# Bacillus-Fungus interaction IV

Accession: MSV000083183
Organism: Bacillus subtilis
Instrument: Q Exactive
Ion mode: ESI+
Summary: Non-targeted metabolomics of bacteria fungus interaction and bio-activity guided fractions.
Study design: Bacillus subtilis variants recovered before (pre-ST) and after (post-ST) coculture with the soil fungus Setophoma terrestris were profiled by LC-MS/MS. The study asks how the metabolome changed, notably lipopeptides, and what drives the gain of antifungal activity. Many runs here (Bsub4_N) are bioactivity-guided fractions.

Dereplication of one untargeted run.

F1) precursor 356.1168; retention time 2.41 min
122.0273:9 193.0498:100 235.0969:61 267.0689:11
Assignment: Composition C16H22NO6S+; not identified further. Confidence 0.99.
Fragment ions: 267.0689: C13H15O4S+; 235.0969: C13H15O4+; 193.0498: C10H9O4+; 122.0273: C3H8NO2S+

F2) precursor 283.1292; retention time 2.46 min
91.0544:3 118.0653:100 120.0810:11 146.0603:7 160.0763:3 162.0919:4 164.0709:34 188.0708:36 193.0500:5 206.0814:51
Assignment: C13H19N2O5+; most likely C13H15NO5 as [M+NH4]+. No structure assigned. Confidence 0.90.
Fragment ions: 206.0814: C11H12NO3+; 193.0500: C10H9O4+; 188.0708: C11H10NO2+; 164.0709: C9H10NO2+; 146.0603: C9H8NO+; 120.0810: C8H10N+; 118.0653: C8H8N+
Ranked candidates for C13H15NO5 [M+NH4]+: CC(=O)NC(C(=O)O)C(OC(C)=O)c1ccccc1 (in silico), p=17%; not listed, p=83%

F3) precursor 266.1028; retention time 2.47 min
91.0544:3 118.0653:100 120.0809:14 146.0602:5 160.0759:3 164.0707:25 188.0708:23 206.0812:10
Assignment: C13H16NO5+; most likely C13H15NO5 as [M+H]+. No structure assigned. Confidence 0.98.
Fragment ions: 206.0812: C11H12NO3+; 188.0708: C11H10NO2+; 164.0707: C9H10NO2+; 146.0602: C9H8NO+; 120.0809: C8H10N+; 118.0653: C8H8N+
Ranked candidates for C13H15NO5 [M+H]+: CC(=O)NC(C(=O)O)C(OC(C)=O)c1ccccc1 (in silico), p=11%; not listed, p=89%

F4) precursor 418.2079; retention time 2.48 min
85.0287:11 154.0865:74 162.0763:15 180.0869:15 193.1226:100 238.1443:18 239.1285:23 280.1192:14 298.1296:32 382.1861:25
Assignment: Tentative composition C19H32NO9+. Confidence 0.57.
Fragment ions: 382.1861: C19H28NO7+; 298.1296: C14H20NO6+; 239.1285: C13H19O4+; 238.1443: C13H20NO3+; 193.1226: C12H17O2+; 180.0869: C6H14NO5+; 162.0763: C6H12NO4+; 154.0865: C8H12NO2+; 85.0287: C4H5O2+

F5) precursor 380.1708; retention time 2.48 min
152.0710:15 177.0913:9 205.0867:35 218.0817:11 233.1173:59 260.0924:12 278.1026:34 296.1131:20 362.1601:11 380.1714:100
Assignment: Tentative composition C19H26NO7+. This ion alone may not settle the call. Confidence 0.75.
Fragment ions: 380.1714: precursor; 362.1601: C19H24NO6+; 296.1131: C14H18NO6+; 278.1026: C14H16NO5+; 260.0924: C14H14NO4+; 233.1173: C14H17O3+; 218.0817: C12H12NO3+; 205.0867: C12H13O3+; 177.0913: C11H13O2+; 152.0710: C8H10NO2+

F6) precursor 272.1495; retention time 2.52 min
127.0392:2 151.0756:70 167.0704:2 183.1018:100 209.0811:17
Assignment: Composition C13H22NO5+; not identified further. Confidence 1.00.
Fragment ions: 209.0811: C11H13O4+; 183.1018: C10H15O3+; 151.0756: C9H11O2+

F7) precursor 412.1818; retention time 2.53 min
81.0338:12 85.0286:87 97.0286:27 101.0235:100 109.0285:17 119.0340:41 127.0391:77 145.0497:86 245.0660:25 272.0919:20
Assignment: C16H30NO11+; most likely C16H26O11 as [M+NH4]+. No structure assigned. Confidence 0.99.
Fragment ions: 145.0497: C6H9O4+; 127.0391: C6H7O3+; 119.0340: C4H7O4+; 109.0285: C6H5O2+; 101.0235: C4H5O3+; 97.0286: C5H5O2+; 85.0286: C4H5O2+; 81.0338: C5H5O+

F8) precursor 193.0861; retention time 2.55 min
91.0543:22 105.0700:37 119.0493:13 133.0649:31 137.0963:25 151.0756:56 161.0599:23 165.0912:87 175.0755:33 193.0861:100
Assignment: Composition C11H13O3+; not identified further. Confidence 1.00.
Fragment ions: 193.0861: precursor; 175.0755: C11H11O2+; 165.0912: C10H13O2+; 161.0599: C10H9O2+; 151.0756: C9H11O2+; 137.0963: C9H13O+; 133.0649: C9H9O+; 119.0493: C8H7O+; 105.0700: C8H9+; 91.0543: C7H7+
